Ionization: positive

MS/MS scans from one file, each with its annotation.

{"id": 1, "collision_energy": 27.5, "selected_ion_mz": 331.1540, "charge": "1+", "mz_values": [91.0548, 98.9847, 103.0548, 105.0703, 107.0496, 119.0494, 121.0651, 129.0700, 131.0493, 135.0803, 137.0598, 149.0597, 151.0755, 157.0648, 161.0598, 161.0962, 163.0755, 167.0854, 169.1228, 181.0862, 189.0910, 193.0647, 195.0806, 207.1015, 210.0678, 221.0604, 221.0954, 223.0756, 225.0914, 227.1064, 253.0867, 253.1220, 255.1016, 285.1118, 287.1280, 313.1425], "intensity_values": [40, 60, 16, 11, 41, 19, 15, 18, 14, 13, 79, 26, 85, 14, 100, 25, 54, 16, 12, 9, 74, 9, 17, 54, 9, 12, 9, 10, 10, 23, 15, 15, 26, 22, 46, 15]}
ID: The ion is C19H23O5+.
Fragment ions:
- 287.1280 C17H19O4+ loss of C2H4O
- 285.1118 C17H17O4+ loss of C2H6O
- 255.1016 C16H15O3+ loss of C3H8O2
- 253.1220 C17H17O2+ loss of C2H6O3
- 253.0867 C16H13O3+ loss of C3H10O2
- 227.1064 C15H15O2+ loss of C4H8O3
- 225.0914 C15H13O2+ loss of C4H10O3
- 207.1015 C12H15O3+ loss of C7H8O2
- 195.0806 C14H11O+ loss of C5H12O4
- 189.0910 C12H13O2+ loss of C7H10O3
- 181.0862 C10H13O3+ loss of C9H10O2
- 169.1228 C10H17O2+ loss of C9H6O3
- 167.0854 C13H11+ loss of C6H12O5
- 163.0755 C10H11O2+ loss of C9H12O3
- 161.0962 C11H13O+ loss of C8H10O4
- 161.0598 C10H9O2+ loss of C9H14O3
- 157.0648 C11H9O+ loss of C8H14O4
- 151.0755 C9H11O2+ loss of C10H12O3
- 149.0597 C9H9O2+ loss of C10H14O3
- 137.0598 C8H9O2+ loss of C11H14O3
- 135.0803 C9H11O+ loss of C10H12O4
- 131.0493 C9H7O+
- 129.0700 C10H9+
- 121.0651 C8H9O+
- 119.0494 C8H7O+
- 107.0496 C7H7O+
- 105.0703 C8H9+
- 103.0548 C8H7+
- 91.0548 C7H7+

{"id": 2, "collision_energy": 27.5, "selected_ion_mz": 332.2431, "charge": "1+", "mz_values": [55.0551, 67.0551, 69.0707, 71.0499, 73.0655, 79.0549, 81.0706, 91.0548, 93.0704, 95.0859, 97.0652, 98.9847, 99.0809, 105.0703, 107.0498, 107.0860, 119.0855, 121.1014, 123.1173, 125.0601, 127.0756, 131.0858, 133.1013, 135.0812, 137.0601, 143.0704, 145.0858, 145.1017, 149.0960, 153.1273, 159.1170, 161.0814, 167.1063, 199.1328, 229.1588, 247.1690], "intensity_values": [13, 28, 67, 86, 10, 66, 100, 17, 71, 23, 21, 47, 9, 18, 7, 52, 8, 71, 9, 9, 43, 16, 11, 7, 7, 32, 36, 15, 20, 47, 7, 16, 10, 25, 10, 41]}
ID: Likely formula C17H30O5 ([M+NH4]+, ion C17H34NO5+).
Fragment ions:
- 247.1690 C16H23O2+ loss of CH11NO3
- 229.1588 C16H21O+ loss of CH13NO4
- 199.1328 C11H19O3+ loss of C6H15NO2
- 167.1063 C10H15O2+ loss of C7H19NO3
- 161.0814 C7H13O4+ loss of C10H21NO
- 159.1170 C12H15+ loss of C5H19NO5
- 153.1273 C10H17O+ loss of C7H17NO4
- 149.0960 C10H13O+ loss of C7H21NO4
- 145.1017 C11H13+ loss of C6H21NO5
- 145.0858 C7H13O3+ loss of C10H21NO2
- 143.0704 C7H11O3+ loss of C10H23NO2
- 137.0601 C8H9O2+ loss of C9H25NO3
- 135.0812 C9H11O+ loss of C8H23NO4
- 133.1013 C10H13+ loss of C7H21NO5
- 131.0858 C10H11+
- 127.0756 C7H11O2+
- 125.0601 C7H9O2+
- 123.1173 C9H15+
- 121.1014 C9H13+
- 119.0855 C9H11+
- 107.0860 C8H11+
- 107.0498 C7H7O+
- 105.0703 C8H9+
- 99.0809 C6H11O+
- 97.0652 C6H9O+
- 95.0859 C7H11+
- 93.0704 C7H9+
- 91.0548 C7H7+
- 81.0706 C6H9+
- 79.0549 C6H7+
- 73.0655 C4H9O+
- 71.0499 C4H7O+
- 69.0707 C5H9+
- 67.0551 C5H7+
- 55.0551 C4H7+

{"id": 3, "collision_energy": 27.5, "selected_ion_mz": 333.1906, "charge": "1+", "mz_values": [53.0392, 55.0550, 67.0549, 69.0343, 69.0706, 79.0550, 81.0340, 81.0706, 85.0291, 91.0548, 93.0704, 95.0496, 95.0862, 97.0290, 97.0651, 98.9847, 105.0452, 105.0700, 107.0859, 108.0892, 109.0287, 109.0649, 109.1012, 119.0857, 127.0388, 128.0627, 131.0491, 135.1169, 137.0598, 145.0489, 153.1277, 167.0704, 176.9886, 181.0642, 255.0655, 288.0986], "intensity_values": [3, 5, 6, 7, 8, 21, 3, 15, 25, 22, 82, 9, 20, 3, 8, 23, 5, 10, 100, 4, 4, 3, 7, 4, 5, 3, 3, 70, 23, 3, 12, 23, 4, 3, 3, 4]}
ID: Likely formula C16H28O7 ([M+H]+, ion C16H29O7+). Class: Prenol lipids.
Fragment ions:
- 167.0704 C9H11O3+ loss of C7H18O4
- 153.1277 C10H17O+ loss of C6H12O6
- 137.0598 C8H9O2+ loss of C8H20O5
- 135.1169 C10H15+ loss of C6H14O7
- 127.0388 C6H7O3+
- 109.1012 C8H13+
- 107.0859 C8H11+
- 105.0700 C8H9+
- 97.0651 C6H9O+
- 95.0862 C7H11+
- 95.0496 C6H7O+
- 93.0704 C7H9+
- 91.0548 C7H7+
- 85.0291 C4H5O2+
- 81.0706 C6H9+
- 79.0550 C6H7+
- 69.0706 C5H9+
- 69.0343 C4H5O+
- 67.0549 C5H7+
- 55.0550 C4H7+

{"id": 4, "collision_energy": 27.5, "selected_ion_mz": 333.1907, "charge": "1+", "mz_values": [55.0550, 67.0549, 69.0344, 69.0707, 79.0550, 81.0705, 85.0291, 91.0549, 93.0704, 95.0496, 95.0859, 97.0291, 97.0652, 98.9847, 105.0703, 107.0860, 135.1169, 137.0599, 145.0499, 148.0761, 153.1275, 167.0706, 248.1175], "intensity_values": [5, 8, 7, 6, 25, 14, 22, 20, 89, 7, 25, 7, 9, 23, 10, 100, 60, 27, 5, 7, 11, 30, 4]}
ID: Likely formula C16H28O7 ([M+H]+, ion C16H29O7+). Class: Prenol lipids.
Fragment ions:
- 167.0706 C9H11O3+ loss of C7H18O4
- 153.1275 C10H17O+ loss of C6H12O6
- 145.0499 C6H9O4+ loss of C10H20O3
- 137.0599 C8H9O2+ loss of C8H20O5
- 135.1169 C10H15+ loss of C6H14O7
- 107.0860 C8H11+
- 105.0703 C8H9+
- 97.0652 C6H9O+
- 97.0291 C5H5O2+
- 95.0859 C7H11+
- 95.0496 C6H7O+
- 93.0704 C7H9+
- 91.0549 C7H7+
- 85.0291 C4H5O2+
- 81.0705 C6H9+
- 79.0550 C6H7+
- 69.0707 C5H9+
- 69.0344 C4H5O+
- 67.0549 C5H7+
- 55.0550 C4H7+

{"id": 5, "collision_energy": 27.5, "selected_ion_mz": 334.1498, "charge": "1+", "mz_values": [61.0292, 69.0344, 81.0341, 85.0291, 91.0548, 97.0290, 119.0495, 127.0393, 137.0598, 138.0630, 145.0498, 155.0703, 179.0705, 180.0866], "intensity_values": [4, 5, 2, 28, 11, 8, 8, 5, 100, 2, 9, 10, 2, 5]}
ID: Likely formula C14H20O8 ([M+NH4]+, ion C14H24NO8+). Class: Organooxygen compounds.
Fragment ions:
- 180.0866 C6H14NO5+ loss of C8H10O3
- 155.0703 C8H11O3+ loss of C6H13NO5
- 145.0498 C6H9O4+ loss of C8H15NO4
- 137.0598 C8H9O2+ loss of C6H15NO6
- 127.0393 C6H7O3+
- 119.0495 C8H7O+
- 97.0290 C5H5O2+
- 91.0548 C7H7+
- 85.0291 C4H5O2+
- 69.0344 C4H5O+
- 61.0292 C2H5O2+
Structure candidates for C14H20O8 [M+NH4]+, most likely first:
- 2-Hydroxy-4-(2-hydroxyethyl)phenyl-beta-D-glucopyranoside, OCCc1ccc(OC2OC(CO)C(O)C(O)C2O)c(O)c1 0.20
- Cimidahurinine, OCCc1ccc(O)c(OC2OC(CO)C(O)C(O)C2O)c1 0.09
- something else 0.71

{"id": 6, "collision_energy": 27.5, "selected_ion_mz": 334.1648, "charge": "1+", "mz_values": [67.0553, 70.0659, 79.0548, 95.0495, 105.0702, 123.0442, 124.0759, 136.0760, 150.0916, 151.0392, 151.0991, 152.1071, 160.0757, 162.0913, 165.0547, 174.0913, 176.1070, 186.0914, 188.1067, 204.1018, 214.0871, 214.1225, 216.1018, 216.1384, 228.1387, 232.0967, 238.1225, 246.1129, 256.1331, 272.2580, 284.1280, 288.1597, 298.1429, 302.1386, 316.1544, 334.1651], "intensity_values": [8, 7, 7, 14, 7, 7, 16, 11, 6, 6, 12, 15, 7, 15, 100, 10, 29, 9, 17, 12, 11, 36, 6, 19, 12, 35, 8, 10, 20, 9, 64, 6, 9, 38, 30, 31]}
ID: Likely formula C18H23NO5 ([M+H]+, ion C18H24NO5+).
Fragment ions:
- 334.1651 C18H24NO5+ (precursor)
- 316.1544 C18H22NO4+ loss of H2O
- 302.1386 C17H20NO4+ loss of CH4O
- 288.1597 C17H22NO3+ loss of CH2O2
- 284.1280 C17H18NO3+ loss of CH6O2
- 256.1331 C16H18NO2+ loss of C2H6O3
- 246.1129 C14H16NO3+ loss of C4H8O2
- 238.1225 C16H16NO+ loss of C2H8O4
- 232.0967 C13H14NO3+ loss of C5H10O2
- 228.1387 C15H18NO+ loss of C3H6O4
- 216.1384 C14H18NO+ loss of C4H6O4
- 216.1018 C13H14NO2+ loss of C5H10O3
- 214.1225 C14H16NO+ loss of C4H8O4
- 214.0871 C13H12NO2+ loss of C5H12O3
- 204.1018 C12H14NO2+ loss of C6H10O3
- 188.1067 C12H14NO+ loss of C6H10O4
- 186.0914 C12H12NO+ loss of C6H12O4
- 176.1070 C11H14NO+ loss of C7H10O4
- 174.0913 C11H12NO+ loss of C7H12O4
- 165.0547 C9H9O3+ loss of C9H15NO2
- 162.0913 C10H12NO+ loss of C8H12O4
- 160.0757 C10H10NO+ loss of C8H14O4
- 152.1071 C9H14NO+ loss of C9H10O4
- 151.0991 C9H13NO+•
- 151.0392 C8H7O3+ loss of C10H17NO2
- 150.0916 C9H12NO+ loss of C9H12O4
- 136.0760 C8H10NO+ loss of C10H14O4
- 124.0759 C7H10NO+
- 123.0442 C7H7O2+
- 105.0702 C8H9+
- 95.0495 C6H7O+
- 79.0548 C6H7+
- 70.0659 C4H8N+
- 67.0553 C5H7+

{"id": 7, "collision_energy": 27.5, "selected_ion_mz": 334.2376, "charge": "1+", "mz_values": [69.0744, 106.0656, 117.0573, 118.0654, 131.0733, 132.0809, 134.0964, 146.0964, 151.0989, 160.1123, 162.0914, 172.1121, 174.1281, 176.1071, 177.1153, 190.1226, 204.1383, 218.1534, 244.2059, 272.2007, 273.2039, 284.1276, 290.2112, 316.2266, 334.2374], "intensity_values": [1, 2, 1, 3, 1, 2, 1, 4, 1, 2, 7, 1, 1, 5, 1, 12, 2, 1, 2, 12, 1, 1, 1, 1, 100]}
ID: Likely formula C20H31NO3 ([M+H]+, ion C20H32NO3+).
Fragment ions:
- 334.2374 C20H32NO3+ (precursor)
- 290.2112 C18H28NO2+ loss of C2H4O
- 272.2007 C18H26NO+ loss of C2H6O2
- 244.2059 C17H26N+ loss of C3H6O3
- 218.1534 C14H20NO+ loss of C6H12O2
- 204.1383 C13H18NO+ loss of C7H14O2
- 190.1226 C12H16NO+ loss of C8H16O2
- 176.1071 C11H14NO+ loss of C9H18O2
- 174.1281 C12H16N+ loss of C8H16O3
- 172.1121 C12H14N+ loss of C8H18O3
- 162.0914 C10H12NO+ loss of C10H20O2
- 160.1123 C11H14N+ loss of C9H18O3
- 146.0964 C10H12N+ loss of C10H20O3
- 134.0964 C9H12N+
- 132.0809 C9H10N+
- 131.0733 C9H9N+•
- 118.0654 C8H8N+
- 106.0656 C7H8N+

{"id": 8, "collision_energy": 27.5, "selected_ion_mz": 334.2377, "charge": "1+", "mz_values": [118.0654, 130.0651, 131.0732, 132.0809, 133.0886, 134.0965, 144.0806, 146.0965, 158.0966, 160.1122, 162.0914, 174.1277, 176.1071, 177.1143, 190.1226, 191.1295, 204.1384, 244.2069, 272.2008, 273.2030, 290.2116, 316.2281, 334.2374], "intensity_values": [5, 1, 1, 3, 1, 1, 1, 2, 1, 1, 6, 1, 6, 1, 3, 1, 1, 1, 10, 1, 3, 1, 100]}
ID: The ion is C20H32NO3+.
Fragment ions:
- 334.2374 C20H32NO3+ (precursor)
- 316.2281 C20H30NO2+ loss of H2O
- 290.2116 C18H28NO2+ loss of C2H4O
- 272.2008 C18H26NO+ loss of C2H6O2
- 244.2069 C17H26N+ loss of C3H6O3
- 204.1384 C13H18NO+ loss of C7H14O2
- 190.1226 C12H16NO+ loss of C8H16O2
- 176.1071 C11H14NO+ loss of C9H18O2
- 174.1277 C12H16N+ loss of C8H16O3
- 162.0914 C10H12NO+ loss of C10H20O2
- 160.1122 C11H14N+ loss of C9H18O3
- 158.0966 C11H12N+ loss of C9H20O3
- 146.0965 C10H12N+ loss of C10H20O3
- 144.0806 C10H10N+ loss of C10H22O3
- 134.0965 C9H12N+
- 132.0809 C9H10N+
- 130.0651 C9H8N+
- 118.0654 C8H8N+
